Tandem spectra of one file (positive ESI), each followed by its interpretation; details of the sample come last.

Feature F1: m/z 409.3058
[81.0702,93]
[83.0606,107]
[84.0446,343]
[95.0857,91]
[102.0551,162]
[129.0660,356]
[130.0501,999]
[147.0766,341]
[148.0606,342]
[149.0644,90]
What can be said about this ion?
Ion C23H41N2O4+, likely [M+H]+ of C23H40N2O4; structure open. Retention time: 5.4 min.
Peaks:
81.0702 = C6H9+
83.0606 = C4H7N2+
84.0446 = C4H6NO+
95.0857 = C7H11+
102.0551 = C4H8NO2+
129.0660 = C5H9N2O2+
130.0501 = C5H8NO3+
147.0766 = C5H11N2O3+
148.0606 = C5H10NO4+

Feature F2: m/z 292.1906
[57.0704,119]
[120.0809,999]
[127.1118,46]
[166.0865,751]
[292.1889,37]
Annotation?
[M+H]+, C17H25NO3, C(CCC)CCCC(=O)NC(Cc1ccccc1)C(=O)O, Phe-C8:0 [level 2]. Retention time: 5.4 min.
Peaks:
57.0704 = C4H9+ from *CCCC
120.0809 = C8H10N+ phenylalanine immonium
127.1118 = C8H15O+ from *C(=O)CCCCCCC
166.0865 = C9H12NO2+ from *NC(Cc1ccccc1)C(=O)O
292.1889 = C17H26NO3+ precursor

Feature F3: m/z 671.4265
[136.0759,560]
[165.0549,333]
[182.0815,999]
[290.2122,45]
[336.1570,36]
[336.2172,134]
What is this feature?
The ion is C38H59N2O8+. Retention time: 5.3 min.
Ranked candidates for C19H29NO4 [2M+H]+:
C10:0 N-Acyl Tyrosine, CCCCCCCCCC(=O)NC(Cc1ccc(O)cc1)C(=O)O 0.30
not listed 0.70
Peaks:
136.0759 = C8H10NO+
165.0549 = C9H9O3+
182.0815 = C9H12NO3+
290.2122 = C18H28NO2+
336.2172 = C19H30NO4+

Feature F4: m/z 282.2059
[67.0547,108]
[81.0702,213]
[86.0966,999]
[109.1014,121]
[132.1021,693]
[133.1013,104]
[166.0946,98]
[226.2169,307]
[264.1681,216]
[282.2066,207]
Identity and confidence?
Ion C16H28NO3+, likely [M+H]+ of C16H27NO3; structure open. Retention time: 5.5 min.
Peaks:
67.0547 = C5H7+
81.0702 = C6H9+
86.0966 = C5H12N+
109.1014 = C8H13+
132.1021 = C6H14NO2+
133.1013 = C10H13+
226.2169 = C14H28NO+ (loss of C2O2)
282.2066 = C16H28NO3+ precursor

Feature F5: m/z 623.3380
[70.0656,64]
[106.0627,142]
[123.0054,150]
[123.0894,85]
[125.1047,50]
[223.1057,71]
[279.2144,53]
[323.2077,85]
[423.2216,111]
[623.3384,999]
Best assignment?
Ion C27H48N6NaO9+, likely [M+Na]+ of C27H48N6O9; structure open. Retention time: 5.5 min.
Ranked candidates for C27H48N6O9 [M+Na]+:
deferrioxamine E, O=C1CCC(O)=NCCCCCN(O)C(=O)CCC(O)=NCCCCCN(O)C(=O)CCC(O)=NCCCCCN1O 0.30
O=C1CCC(=O)N(O)CCCCCNC(=O)CCC(=O)N(O)CCCCCN(O)C(=O)CCC(=O)NCCCCCN1 (in silico) 0.03
not listed 0.67
Peaks:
70.0656 = C4H8N+
106.0627 = C5H9NNa+
123.0054 = C4H4NaO3+
123.0894 = C5H12N2Na+
125.1047 = C5H14N2Na+
223.1057 = C9H16N2NaO3+
279.2144 = C10H27N6O3+
623.3384 = C27H48N6NaO9+ precursor

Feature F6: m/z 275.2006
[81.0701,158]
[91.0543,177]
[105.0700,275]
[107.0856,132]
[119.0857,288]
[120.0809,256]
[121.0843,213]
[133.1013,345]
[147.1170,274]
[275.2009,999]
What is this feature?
FA 18:4;O, C18H28O3, [M+H-H2O]+ (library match). The places of the oxygens and of any double bond are not determined. Retention time: 5.4 min.
Peaks:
81.0701 = C6H9+
91.0543 = C7H7+
105.0700 = C8H9+
107.0856 = C8H11+
119.0857 = C9H11+
133.1013 = C10H13+
147.1170 = C11H15+
275.2009 = C18H27O2+ precursor

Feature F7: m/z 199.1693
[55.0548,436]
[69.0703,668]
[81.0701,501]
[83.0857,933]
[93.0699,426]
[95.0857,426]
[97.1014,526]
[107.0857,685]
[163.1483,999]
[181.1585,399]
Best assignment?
The ion is C12H23O2+. Retention time: 5.5 min.
Ranked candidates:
5-Dodecanolide, CCCCCCCC1CCCC(=O)O1 as [M+H]+ 0.09
3-hydroxylauric acid, CCCCCCCCCC(O)CC(=O)O as [M+H-H2O]+ 0.06
12-Hydroxy lauric acid, O=C(O)CCCCCCCCCCCO as [M+H-H2O]+ 0.04
not listed 0.81
Peaks:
55.0548 = C4H7+
69.0703 = C5H9+
81.0701 = C6H9+
83.0857 = C6H11+
93.0699 = C7H9+
95.0857 = C7H11+
97.1014 = C7H13+
107.0857 = C8H11+ (loss of C4H12O2)
163.1483 = C12H19+ (loss of 2 H2O)
181.1585 = C12H21O+ (loss of H2O)

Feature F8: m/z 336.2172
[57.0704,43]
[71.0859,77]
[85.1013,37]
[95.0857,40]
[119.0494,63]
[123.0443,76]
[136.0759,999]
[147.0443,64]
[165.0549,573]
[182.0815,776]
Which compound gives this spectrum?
Putatively C10:0 N-Acyl Tyrosine (C19H29NO4, [M+H]+): CCCCCCCCCC(=O)NC(Cc1ccc(O)cc1)C(=O)O. Retention time: 5.5 min.
Peaks:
57.0704 = C4H9+ from *CCCC
71.0859 = C5H11+ from *CCCCC
85.1013 = C6H13+ from *CCCCCC
95.0857 = C7H11+
119.0494 = C8H7O+
123.0443 = C7H7O2+
136.0759 = C8H10NO+ tyrosine immonium
147.0443 = C9H7O2+
165.0549 = C9H9O3+ from *C(Cc1ccc(O)cc1)C(=O)O
182.0815 = C9H12NO3+ from *NC(Cc1ccc(O)cc1)C(=O)O

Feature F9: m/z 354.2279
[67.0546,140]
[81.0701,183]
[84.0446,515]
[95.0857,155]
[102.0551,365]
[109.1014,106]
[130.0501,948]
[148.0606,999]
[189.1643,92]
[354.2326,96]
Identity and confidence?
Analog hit: 3-hydroxylauroyl glutamic acid | CCCCCCCCCC(O)CC(=O)NC(CCC(=O)O)C(=O)O | [M+H-H2O]+ | delta +26.0157 | +C2H2. Ion formula C19H32NO5+. Most simply C2H2 more (two carbons and a double bond), position undetermined. The link is tentative. Retention time: 5.5 min.
Peaks:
67.0546 = C5H7+
81.0701 = C6H9+
84.0446 = C4H6NO+
95.0857 = C7H11+
102.0551 = C4H8NO2+
109.1014 = C8H13+
130.0501 = C5H8NO3+
148.0606 = C5H10NO4+
189.1643 = C14H21+

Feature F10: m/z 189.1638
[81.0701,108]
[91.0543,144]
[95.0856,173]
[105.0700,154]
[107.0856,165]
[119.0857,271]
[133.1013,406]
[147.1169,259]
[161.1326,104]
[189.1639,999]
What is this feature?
The ion is C14H21+. Retention time: 5.4 min.
Peaks:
81.0701 = C6H9+
91.0543 = C7H7+ (loss of C7H14)
95.0856 = C7H11+ (loss of C7H10)
105.0700 = C8H9+ (loss of C6H12)
107.0856 = C8H11+ (loss of C6H10)
119.0857 = C9H11+ (loss of C5H10)
133.1013 = C10H13+ (loss of C4H8)
147.1169 = C11H15+ (loss of C3H6)
161.1326 = C12H17+ (loss of C2H4)
189.1639 = C14H21+ precursor

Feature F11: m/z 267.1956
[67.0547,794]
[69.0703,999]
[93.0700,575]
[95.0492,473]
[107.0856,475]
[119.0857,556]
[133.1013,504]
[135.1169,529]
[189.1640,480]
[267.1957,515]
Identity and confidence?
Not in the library, but it fragments like FA 18:3;O offset by -28.0313 = -C2H4. Ion C16H27O3+, neutral C16H26O3. The link is tentative. Retention time: 5.4 min.
Peaks:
67.0547 = C5H7+
69.0703 = C5H9+
93.0700 = C7H9+
95.0492 = C6H7O+
107.0856 = C8H11+
119.0857 = C9H11+
133.1013 = C10H13+
135.1169 = C10H15+
267.1957 = C16H27O3+ precursor

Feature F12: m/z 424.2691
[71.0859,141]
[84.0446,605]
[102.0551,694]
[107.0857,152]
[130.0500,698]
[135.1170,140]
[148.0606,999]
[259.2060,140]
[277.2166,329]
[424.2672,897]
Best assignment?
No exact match. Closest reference: FA 16:3 amide of glutamic acid ([M+H]+ 380.2431), shifted by +44.0262 (+C2H4O). Likely C23H37NO6, observed as [M+H]+. The scaffold is a hypothesis. Retention time: 5.6 min.
Peaks:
71.0859 = C5H11+
84.0446 = C4H6NO+
102.0551 = C4H8NO2+
107.0857 = C8H11+
130.0500 = C5H8NO3+
135.1170 = C10H15+
148.0606 = C5H10NO4+
259.2060 = C18H27O+
277.2166 = C18H29O2+
424.2672 = C23H38NO6+ precursor

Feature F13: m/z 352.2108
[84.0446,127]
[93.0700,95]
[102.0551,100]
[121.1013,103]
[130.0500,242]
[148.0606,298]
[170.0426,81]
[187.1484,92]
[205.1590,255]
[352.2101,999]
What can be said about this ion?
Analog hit: FA 16:3 amide of glutamic acid | [M+H]+ | delta -28.0313 | -C2H4. Likely C19H29NO5, observed as [M+H]+. Likely change: C2H4 fewer (chain two carbons shorter). Retention time: 5.5 min.
Peaks:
84.0446 = C4H6NO+
93.0700 = C7H9+
102.0551 = C4H8NO2+
121.1013 = C9H13+
130.0500 = C5H8NO3+
148.0606 = C5H10NO4+
187.1484 = C14H19+
205.1590 = C14H21O+
352.2101 = C19H30NO5+ precursor

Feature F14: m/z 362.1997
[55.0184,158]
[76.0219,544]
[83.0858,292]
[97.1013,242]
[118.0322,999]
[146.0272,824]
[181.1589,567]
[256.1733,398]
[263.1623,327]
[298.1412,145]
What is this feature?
Ion C17H32NO5S+, likely [M+H]+ of C17H31NO5S; structure open. Retention time: 5.4 min.
Ranked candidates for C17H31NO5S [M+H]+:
CCCCCCCCCC(CC(=O)O)SCC(NC(C)=O)C(=O)O (in silico) 0.11
CCCCCCCCCC(O)CC(=O)SCC(NC(C)=O)C(=O)O (in silico) 0.07
not listed 0.82
Peaks:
55.0184 = C3H3O+
76.0219 = C2H6NS+
83.0858 = C6H11+
97.1013 = C7H13+
118.0322 = C4H8NOS+
146.0272 = C5H8NO2S+
181.1589 = C12H21O+
256.1733 = C14H26NOS+

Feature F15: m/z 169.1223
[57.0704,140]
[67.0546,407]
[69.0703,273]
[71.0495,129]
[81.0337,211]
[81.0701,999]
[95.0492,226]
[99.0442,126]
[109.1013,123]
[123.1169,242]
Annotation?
The ion is C10H17O2+. Retention time: 5.3 min.
Peaks:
57.0704 = C4H9+
67.0546 = C5H7+
69.0703 = C5H9+
71.0495 = C4H7O+ (loss of C6H10O)
81.0337 = C5H5O+ (loss of C5H12O)
81.0701 = C6H9+ (loss of C4H8O2)
95.0492 = C6H7O+ (loss of C4H10O)
99.0442 = C5H7O2+ (loss of C5H10)
109.1013 = C8H13+ (loss of C2H4O2)
123.1169 = C9H15+ (loss of CH2O2)

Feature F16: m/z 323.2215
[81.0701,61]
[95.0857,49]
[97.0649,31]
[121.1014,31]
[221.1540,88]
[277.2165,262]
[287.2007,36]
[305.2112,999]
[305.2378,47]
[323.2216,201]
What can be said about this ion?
The ion is C19H31O4+. Retention time: 5.5 min.
Peaks:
81.0701 = C6H9+
95.0857 = C7H11+
221.1540 = C14H21O2+
277.2165 = C18H29O2+ (loss of CH2O2)
305.2112 = C19H29O3+ (loss of H2O)
323.2216 = C19H31O4+ precursor

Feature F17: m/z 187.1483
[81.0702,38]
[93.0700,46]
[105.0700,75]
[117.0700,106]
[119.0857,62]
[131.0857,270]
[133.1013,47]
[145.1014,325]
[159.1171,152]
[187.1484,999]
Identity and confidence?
The ion is C14H19+. Retention time: 5.6 min.
Peaks:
81.0702 = C6H9+
93.0700 = C7H9+ (loss of C7H10)
105.0700 = C8H9+ (loss of C6H10)
117.0700 = C9H9+ (loss of C5H10)
119.0857 = C9H11+ (loss of C5H8)
131.0857 = C10H11+ (loss of C4H8)
133.1013 = C10H13+ (loss of C4H6)
145.1014 = C11H13+ (loss of C3H6)
159.1171 = C12H15+ (loss of C2H4)
187.1484 = C14H19+ precursor

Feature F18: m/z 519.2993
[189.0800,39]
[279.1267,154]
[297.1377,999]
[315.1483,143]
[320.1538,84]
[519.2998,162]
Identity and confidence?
Unassigned. Retention time: 5.5 min.

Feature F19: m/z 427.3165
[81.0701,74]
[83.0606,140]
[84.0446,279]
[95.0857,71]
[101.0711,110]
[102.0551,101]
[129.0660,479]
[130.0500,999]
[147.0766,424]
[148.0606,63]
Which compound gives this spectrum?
Ion C23H43N2O5+, likely [M+H]+ of C23H42N2O5; structure open. Retention time: 5.4 min.
Peaks:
81.0701 = C6H9+
83.0606 = C4H7N2+
84.0446 = C4H6NO+
95.0857 = C7H11+
101.0711 = C4H9N2O+
102.0551 = C4H8NO2+
129.0660 = C5H9N2O2+
130.0500 = C5H8NO3+
147.0766 = C5H11N2O3+
148.0606 = C5H10NO4+

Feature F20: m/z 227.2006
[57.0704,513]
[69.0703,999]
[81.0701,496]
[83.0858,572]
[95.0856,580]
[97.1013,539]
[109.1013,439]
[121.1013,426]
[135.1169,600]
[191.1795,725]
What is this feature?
The ion is C14H27O2+. Retention time: 5.5 min.
Peaks:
57.0704 = C4H9+
69.0703 = C5H9+
81.0701 = C6H9+
83.0858 = C6H11+
95.0856 = C7H11+
97.1013 = C7H13+
109.1013 = C8H13+
121.1013 = C9H13+
191.1795 = C14H23+ (loss of 2 H2O)

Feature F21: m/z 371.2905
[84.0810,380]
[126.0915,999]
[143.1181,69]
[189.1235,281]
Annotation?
Ion C20H39N2O4+, likely [M+H]+ of C20H38N2O4; structure open. Class: Carboxylic acids and derivatives. Retention time: 5.6 min.
Ranked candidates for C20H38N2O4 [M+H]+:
2-acetamido-6-(dodecanoylamino)hexanoic acid, CCCCCCCCCCCC(=O)NCCCCC(NC(C)=O)C(=O)O 0.35
CCCCCCCCCCCC(=O)NC(CCCCNC(C)=O)C(=O)O (in silico) 0.15
not listed 0.50
Peaks:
84.0810 = C5H10N+
126.0915 = C7H12NO+
143.1181 = C7H15N2O+
189.1235 = C8H17N2O3+

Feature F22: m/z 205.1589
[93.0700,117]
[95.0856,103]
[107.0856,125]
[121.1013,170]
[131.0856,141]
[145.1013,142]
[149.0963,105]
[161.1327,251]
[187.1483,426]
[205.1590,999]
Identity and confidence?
The ion is C14H21O+. Retention time: 5.6 min.
Peaks:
93.0700 = C7H9+
95.0856 = C7H11+
107.0856 = C8H11+ (loss of C6H10O)
121.1013 = C9H13+ (loss of C5H8O)
131.0856 = C10H11+ (loss of C4H10O)
145.1013 = C11H13+ (loss of C3H8O)
149.0963 = C10H13O+ (loss of C4H8)
161.1327 = C12H17+ (loss of C2H4O)
187.1483 = C14H19+ (loss of H2O)
205.1590 = C14H21O+ precursor

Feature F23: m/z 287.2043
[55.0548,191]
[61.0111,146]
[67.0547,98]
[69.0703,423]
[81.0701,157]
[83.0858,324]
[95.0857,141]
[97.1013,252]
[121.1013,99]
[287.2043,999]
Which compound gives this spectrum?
Tentative composition C16H31O2S+. Another ion of the same compound would help confirm this. Retention time: 5.4 min.
Peaks:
55.0548 = C4H7+
61.0111 = C2H5S+
67.0547 = C5H7+
69.0703 = C5H9+
81.0701 = C6H9+
83.0858 = C6H11+
95.0857 = C7H11+
97.1013 = C7H13+
121.1013 = C9H13+
287.2043 = C16H31O2S+ precursor

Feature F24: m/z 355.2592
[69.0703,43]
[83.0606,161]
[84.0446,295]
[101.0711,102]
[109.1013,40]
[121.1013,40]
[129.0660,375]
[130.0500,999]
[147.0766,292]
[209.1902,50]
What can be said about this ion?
Ion C19H35N2O4+, likely [M+H]+ of C19H34N2O4; structure open. Class: Carboxylic acids and derivatives. Retention time: 5.6 min.
Peaks:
69.0703 = C5H9+
83.0606 = C4H7N2+
84.0446 = C4H6NO+
101.0711 = C4H9N2O+
109.1013 = C8H13+
121.1013 = C9H13+
129.0660 = C5H9N2O2+
130.0500 = C5H8NO3+
147.0766 = C5H11N2O3+
209.1902 = C14H25O+

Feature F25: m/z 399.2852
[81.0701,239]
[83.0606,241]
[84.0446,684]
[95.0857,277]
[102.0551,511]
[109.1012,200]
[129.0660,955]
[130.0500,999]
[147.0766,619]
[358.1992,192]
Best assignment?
Ion C21H39N2O5+, likely [M+H]+ of C21H38N2O5; structure open. Retention time: 5.4 min.
Ranked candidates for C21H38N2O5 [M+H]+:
CCCCCCCC(=O)CCCCCCCC(=O)NC(CCC(N)=O)C(=O)O (in silico) 0.04
CCCCCCCCC(=O)CCCCCCC(=O)NC(CCC(N)=O)C(=O)O (in silico) 0.03
CCCCCC(=O)CCCCCCCCCC(=O)NC(CCC(N)=O)C(=O)O (in silico) 0.03
not listed 0.90
Peaks:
81.0701 = C6H9+
83.0606 = C4H7N2+
84.0446 = C4H6NO+
95.0857 = C7H11+
102.0551 = C4H8NO2+
109.1012 = C8H13+
129.0660 = C5H9N2O2+
130.0500 = C5H8NO3+
147.0766 = C5H11N2O3+

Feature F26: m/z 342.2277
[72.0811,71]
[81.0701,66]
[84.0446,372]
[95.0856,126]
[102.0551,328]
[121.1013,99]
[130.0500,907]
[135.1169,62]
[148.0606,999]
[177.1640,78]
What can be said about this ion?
The ion is C18H32NO5+. Class: Carboxylic acids and derivatives. Retention time: 5.5 min.
Peaks:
72.0811 = C4H10N+
81.0701 = C6H9+
84.0446 = C4H6NO+
95.0856 = C7H11+
102.0551 = C4H8NO2+
121.1013 = C9H13+
130.0500 = C5H8NO3+
135.1169 = C10H15+
148.0606 = C5H10NO4+
177.1640 = C13H21+

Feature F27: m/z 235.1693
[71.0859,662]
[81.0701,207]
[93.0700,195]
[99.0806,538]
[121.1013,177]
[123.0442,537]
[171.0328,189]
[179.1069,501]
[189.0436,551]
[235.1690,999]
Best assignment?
The ion is C15H23O2+. Retention time: 5.5 min.
Peaks:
71.0859 = C5H11+
81.0701 = C6H9+
93.0700 = C7H9+
99.0806 = C6H11O+
121.1013 = C9H13+
123.0442 = C7H7O2+
179.1069 = C11H15O2+ (loss of C4H8)
235.1690 = C15H23O2+ precursor

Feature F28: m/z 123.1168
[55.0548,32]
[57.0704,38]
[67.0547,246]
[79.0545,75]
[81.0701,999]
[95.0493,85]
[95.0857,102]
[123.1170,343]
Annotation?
The ion is C9H15+. Retention time: 5.4 min.
Peaks:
67.0547 = C5H7+ (loss of C4H8)
79.0545 = C6H7+ (loss of C3H8)
81.0701 = C6H9+ (loss of C3H6)
95.0857 = C7H11+ (loss of C2H4)
123.1170 = C9H15+ precursor

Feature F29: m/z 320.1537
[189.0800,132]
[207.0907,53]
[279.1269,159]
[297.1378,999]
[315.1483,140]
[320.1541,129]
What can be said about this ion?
No confident match or formula. Retention time: 5.4 min.

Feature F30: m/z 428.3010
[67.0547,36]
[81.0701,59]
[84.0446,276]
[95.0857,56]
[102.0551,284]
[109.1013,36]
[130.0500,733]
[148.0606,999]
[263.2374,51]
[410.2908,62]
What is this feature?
Ion C23H42NO6+, likely [M+H]+ of C23H41NO6; structure open. Retention time: 5.6 min.
Peaks:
81.0701 = C6H9+
84.0446 = C4H6NO+
95.0857 = C7H11+
102.0551 = C4H8NO2+
130.0500 = C5H8NO3+
148.0606 = C5H10NO4+
263.2374 = C18H31O+
410.2908 = C23H40NO5+ (loss of H2O)

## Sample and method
Organism listed for the study: Bacteria
Mass spectrometer: Q Exactive
Preparation in this study: Methanol extraction of cultures; C18 reversed-phase UHPLC, Thermo Q Exactive, positive polarity data-dependent LC-MS/MS.
Sample metadata: strain: JB182
Data set: Cheese culture extracts 20190516
